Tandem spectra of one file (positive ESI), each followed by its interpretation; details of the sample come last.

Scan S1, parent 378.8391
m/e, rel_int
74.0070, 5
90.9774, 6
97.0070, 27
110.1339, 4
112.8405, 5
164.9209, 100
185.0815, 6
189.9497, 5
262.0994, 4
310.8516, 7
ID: No annotation. Eluted at 2050 s. Collision energy 27.5.

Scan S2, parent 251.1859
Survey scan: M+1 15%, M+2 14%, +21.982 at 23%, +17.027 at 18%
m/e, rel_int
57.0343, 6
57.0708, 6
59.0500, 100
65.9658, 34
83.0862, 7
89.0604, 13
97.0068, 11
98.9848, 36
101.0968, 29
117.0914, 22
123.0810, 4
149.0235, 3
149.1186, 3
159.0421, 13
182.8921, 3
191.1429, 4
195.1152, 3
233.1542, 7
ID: Ion C12H27O5+, likely [M+H]+ of C12H26O5; structure open. (p = 0.94). Eluted at 2073 s. Collision energy 27.5.
Ranked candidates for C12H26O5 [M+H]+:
  Tetrapropylene glycol, CC(O)COC(C)COC(C)COC(C)CO, p=0.31
  1-[2-[2-(2-hydroxypropoxy)propoxy]propoxy]propan-2-ol, CC(O)COCC(C)OCC(C)OCC(C)O, p=0.06
  3-[3-[3-(3-hydroxypropoxy)propoxy]propoxy]propan-1-ol, OCCCOCCCOCCCOCCCO, p=0.05
  CC(O)COC(C)COCC(C)OCC(C)O, p=0.03
  none of these, p=0.55
Peaks:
  123.0810: C8H11O+
  117.0914: C6H13O2+
  101.0968: C6H13O+
  89.0604: C4H9O2+
  83.0862: C6H11+
  59.0500: C3H7O+
  57.0708: C4H9+
  57.0343: C3H5O+

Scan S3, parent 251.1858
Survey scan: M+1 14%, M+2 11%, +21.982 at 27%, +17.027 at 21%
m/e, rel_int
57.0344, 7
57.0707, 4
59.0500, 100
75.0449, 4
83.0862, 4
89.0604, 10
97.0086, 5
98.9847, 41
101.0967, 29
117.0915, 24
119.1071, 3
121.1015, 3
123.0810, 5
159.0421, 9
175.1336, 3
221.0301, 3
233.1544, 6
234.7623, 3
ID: Ion C12H27O5+, likely [M+H]+ of C12H26O5; structure open. (p = 0.96). Eluted at 2052 s. Collision energy 27.5.
Ranked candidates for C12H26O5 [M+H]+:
  Tetrapropylene glycol, CC(O)COC(C)COC(C)COC(C)CO, p=0.31
  1-[2-[2-(2-hydroxypropoxy)propoxy]propoxy]propan-2-ol, CC(O)COCC(C)OCC(C)OCC(C)O, p=0.06
  3-[3-[3-(3-hydroxypropoxy)propoxy]propoxy]propan-1-ol, OCCCOCCCOCCCOCCCO, p=0.05
  CC(O)COC(C)COCC(C)OCC(C)O, p=0.03
  none of these, p=0.55
Peaks:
  123.0810: C8H11O+
  117.0915: C6H13O2+
  101.0967: C6H13O+
  89.0604: C4H9O2+
  75.0449: C3H7O2+
  59.0500: C3H7O+
  57.0344: C3H5O+

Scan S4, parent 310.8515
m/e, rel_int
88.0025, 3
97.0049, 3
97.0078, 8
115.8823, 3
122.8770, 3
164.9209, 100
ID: No annotation. Eluted at 2067 s. Collision energy 27.5.

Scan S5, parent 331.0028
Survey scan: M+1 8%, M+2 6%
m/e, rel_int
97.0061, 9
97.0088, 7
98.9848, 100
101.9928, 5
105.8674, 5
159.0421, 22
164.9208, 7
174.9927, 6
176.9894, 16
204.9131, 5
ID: Unknown. Eluted at 2061 s. Collision energy 27.5.

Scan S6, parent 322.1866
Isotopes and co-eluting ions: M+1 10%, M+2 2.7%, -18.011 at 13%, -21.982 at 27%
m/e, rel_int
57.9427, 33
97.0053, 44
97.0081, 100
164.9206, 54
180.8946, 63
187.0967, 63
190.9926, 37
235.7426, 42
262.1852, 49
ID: Not annotated. Eluted at 2076 s. Collision energy 27.5.

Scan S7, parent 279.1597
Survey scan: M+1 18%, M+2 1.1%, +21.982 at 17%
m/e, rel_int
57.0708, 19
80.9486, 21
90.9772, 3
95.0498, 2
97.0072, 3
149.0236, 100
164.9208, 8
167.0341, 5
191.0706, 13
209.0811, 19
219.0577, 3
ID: Ion C16H23O4+, likely [M+H]+ of C16H22O4; structure open. Likely class: Benzene and substituted derivatives. (p = 0.94). Eluted at 2084 s. Collision energy 27.5.
Ranked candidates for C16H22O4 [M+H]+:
  2-O-pentan-2-yl 1-O-propyl benzene-1,2-dicarboxylate, CCCOC(=O)c1ccccc1C(=O)OC(C)CCC, p=0.05
  Dibutyl phthalate, CCCCOC(=O)c1ccccc1C(=O)OCCCC, p=0.04
  Diisobutyl phthalate, CC(C)COC(=O)c1ccccc1C(=O)OCC(C)C, p=0.03
  none of these, p=0.88
Peaks:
  209.0811: C11H13O4+ loss of C5H10
  191.0706: C11H11O3+ loss of C5H12O
  167.0341: C8H7O4+
  149.0236: C8H5O3+
  57.0708: C4H9+

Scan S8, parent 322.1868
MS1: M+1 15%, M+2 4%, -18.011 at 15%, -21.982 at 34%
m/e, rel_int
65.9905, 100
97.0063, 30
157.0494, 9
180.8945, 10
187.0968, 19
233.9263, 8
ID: No annotation. Eluted at 2065 s. Collision energy 27.5.

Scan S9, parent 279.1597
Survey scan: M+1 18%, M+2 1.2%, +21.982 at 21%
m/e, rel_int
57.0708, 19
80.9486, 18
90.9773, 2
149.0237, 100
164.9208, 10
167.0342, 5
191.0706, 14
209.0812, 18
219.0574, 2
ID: Ion C16H23O4+, likely [M+H]+ of C16H22O4; structure open. (p = 0.94). Eluted at 2075 s. Collision energy 27.5.
Ranked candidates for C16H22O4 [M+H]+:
  2-O-pentan-2-yl 1-O-propyl benzene-1,2-dicarboxylate, CCCOC(=O)c1ccccc1C(=O)OC(C)CCC, p=0.06
  Dibutyl phthalate, CCCCOC(=O)c1ccccc1C(=O)OCCCC, p=0.04
  Diisobutyl phthalate, CC(C)COC(=O)c1ccccc1C(=O)OCC(C)C, p=0.03
  none of these, p=0.87
Peaks:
  209.0812: C11H13O4+ loss of C5H10
  191.0706: C11H11O3+ loss of C5H12O
  167.0342: C8H7O4+
  149.0237: C8H5O3+
  57.0708: C4H9+

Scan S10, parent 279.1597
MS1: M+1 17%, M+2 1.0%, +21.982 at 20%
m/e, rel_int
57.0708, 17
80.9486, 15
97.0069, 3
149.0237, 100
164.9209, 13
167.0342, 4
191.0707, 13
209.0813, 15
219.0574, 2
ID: Ion C16H23O4+, likely [M+H]+ of C16H22O4; structure open. Likely class: Benzene and substituted derivatives. (p = 0.94). Eluted at 2045 s. Collision energy 27.5.
Ranked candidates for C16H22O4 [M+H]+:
  2-O-pentan-2-yl 1-O-propyl benzene-1,2-dicarboxylate, CCCOC(=O)c1ccccc1C(=O)OC(C)CCC, p=0.05
  Dibutyl phthalate, CCCCOC(=O)c1ccccc1C(=O)OCCCC, p=0.04
  Diisobutyl phthalate, CC(C)COC(=O)c1ccccc1C(=O)OCC(C)C, p=0.03
  none of these, p=0.88
Peaks:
  209.0813: C11H13O4+ loss of C5H10
  191.0707: C11H11O3+ loss of C5H12O
  167.0342: C8H7O4+
  149.0237: C8H5O3+
  57.0708: C4H9+

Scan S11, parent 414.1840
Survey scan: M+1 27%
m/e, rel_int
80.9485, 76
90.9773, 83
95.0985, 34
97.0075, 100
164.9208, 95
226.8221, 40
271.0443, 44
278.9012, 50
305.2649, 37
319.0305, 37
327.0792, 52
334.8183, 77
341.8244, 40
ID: Not annotated. Eluted at 2047 s. Collision energy 27.5.

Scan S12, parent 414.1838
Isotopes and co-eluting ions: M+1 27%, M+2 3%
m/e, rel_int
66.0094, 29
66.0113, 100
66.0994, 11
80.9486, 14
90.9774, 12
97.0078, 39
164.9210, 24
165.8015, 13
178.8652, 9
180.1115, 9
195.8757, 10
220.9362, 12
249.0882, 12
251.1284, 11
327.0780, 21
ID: Unassigned. Eluted at 2068 s. Collision energy 27.5.

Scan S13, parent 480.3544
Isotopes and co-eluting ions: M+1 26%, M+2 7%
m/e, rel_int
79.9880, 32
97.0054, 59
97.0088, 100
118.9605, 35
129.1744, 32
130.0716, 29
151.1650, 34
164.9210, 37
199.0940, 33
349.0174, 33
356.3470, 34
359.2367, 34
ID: Unknown. Eluted at 2069 s. Collision energy 27.5.

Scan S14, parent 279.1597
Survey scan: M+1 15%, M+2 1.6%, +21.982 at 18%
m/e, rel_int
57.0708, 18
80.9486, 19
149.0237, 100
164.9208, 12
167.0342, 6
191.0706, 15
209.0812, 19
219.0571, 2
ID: Ion C16H23O4+, likely [M+H]+ of C16H22O4; structure open. (p = 0.94). Eluted at 2056 s. Collision energy 27.5.
Ranked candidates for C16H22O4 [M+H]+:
  2-O-pentan-2-yl 1-O-propyl benzene-1,2-dicarboxylate, CCCOC(=O)c1ccccc1C(=O)OC(C)CCC, p=0.05
  Dibutyl phthalate, CCCCOC(=O)c1ccccc1C(=O)OCCCC, p=0.04
  Diisobutyl phthalate, CC(C)COC(=O)c1ccccc1C(=O)OCC(C)C, p=0.03
  none of these, p=0.88
Peaks:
  209.0812: C11H13O4+ loss of C5H10
  191.0706: C11H11O3+ loss of C5H12O
  167.0342: C8H7O4+
  149.0237: C8H5O3+
  57.0708: C4H9+

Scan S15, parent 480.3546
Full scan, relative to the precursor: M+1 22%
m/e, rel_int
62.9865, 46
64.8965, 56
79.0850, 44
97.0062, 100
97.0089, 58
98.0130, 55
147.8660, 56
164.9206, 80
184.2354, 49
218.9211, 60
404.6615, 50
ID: Not annotated. Eluted at 2080 s. Collision energy 27.5.

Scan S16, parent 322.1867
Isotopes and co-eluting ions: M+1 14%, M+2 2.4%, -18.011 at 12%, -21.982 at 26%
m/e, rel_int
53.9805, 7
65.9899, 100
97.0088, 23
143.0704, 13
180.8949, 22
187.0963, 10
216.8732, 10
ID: No confident match or formula. Eluted at 2043 s. Collision energy 27.5.

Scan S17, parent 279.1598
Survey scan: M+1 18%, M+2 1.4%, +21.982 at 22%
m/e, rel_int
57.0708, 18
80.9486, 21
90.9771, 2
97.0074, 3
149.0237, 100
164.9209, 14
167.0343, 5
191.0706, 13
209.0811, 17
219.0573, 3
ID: Ion C16H23O4+, likely [M+H]+ of C16H22O4; structure open. Likely class: Benzene and substituted derivatives. (p = 0.94). Eluted at 2065 s. Collision energy 27.5.
Ranked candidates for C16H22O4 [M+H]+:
  2-O-pentan-2-yl 1-O-propyl benzene-1,2-dicarboxylate, CCCOC(=O)c1ccccc1C(=O)OC(C)CCC, p=0.05
  Dibutyl phthalate, CCCCOC(=O)c1ccccc1C(=O)OCCCC, p=0.04
  Diisobutyl phthalate, CC(C)COC(=O)c1ccccc1C(=O)OCC(C)C, p=0.03
  none of these, p=0.88
Peaks:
  209.0811: C11H13O4+ loss of C5H10
  191.0706: C11H11O3+ loss of C5H12O
  167.0343: C8H7O4+
  149.0237: C8H5O3+
  57.0708: C4H9+

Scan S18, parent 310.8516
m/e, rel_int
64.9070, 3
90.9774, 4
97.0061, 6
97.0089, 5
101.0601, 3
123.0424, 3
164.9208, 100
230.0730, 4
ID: No annotation. Eluted at 2045 s. Collision energy 27.5.

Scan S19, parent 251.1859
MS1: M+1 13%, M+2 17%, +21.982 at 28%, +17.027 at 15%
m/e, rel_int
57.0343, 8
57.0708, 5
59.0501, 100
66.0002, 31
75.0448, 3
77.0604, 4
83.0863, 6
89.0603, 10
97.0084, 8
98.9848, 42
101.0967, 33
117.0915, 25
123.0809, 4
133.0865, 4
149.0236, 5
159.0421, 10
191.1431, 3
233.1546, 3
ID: Ion C12H27O5+, likely [M+H]+ of C12H26O5; structure open. (p = 0.96). Eluted at 2062 s. Collision energy 27.5.
Ranked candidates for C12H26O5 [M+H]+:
  Tetrapropylene glycol, CC(O)COC(C)COC(C)COC(C)CO, p=0.31
  1-[2-[2-(2-hydroxypropoxy)propoxy]propoxy]propan-2-ol, CC(O)COCC(C)OCC(C)OCC(C)O, p=0.06
  3-[3-[3-(3-hydroxypropoxy)propoxy]propoxy]propan-1-ol, OCCCOCCCOCCCOCCCO, p=0.05
  CC(O)COC(C)COCC(C)OCC(C)O, p=0.03
  none of these, p=0.55
Peaks:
  133.0865: C6H13O3+
  117.0915: C6H13O2+
  101.0967: C6H13O+
  89.0603: C4H9O2+
  83.0863: C6H11+
  59.0501: C3H7O+
  57.0708: C4H9+
  57.0343: C3H5O+

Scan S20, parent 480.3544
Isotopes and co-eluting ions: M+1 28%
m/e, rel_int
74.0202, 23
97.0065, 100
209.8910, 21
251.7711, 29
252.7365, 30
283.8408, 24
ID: Not annotated. Eluted at 2047 s. Collision energy 27.5.

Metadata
Species: Homo sapiens
Acquired on: Thermo Q Exactive Orbitrap
Sample metadata: material: Adipocyte spheroids; time: day 12; extract: ACN phase; method: ACN phase; reversed phase C18; positive mode; strain: TERT-hWA; treatment: adipogenic differentiation cocktail
Project: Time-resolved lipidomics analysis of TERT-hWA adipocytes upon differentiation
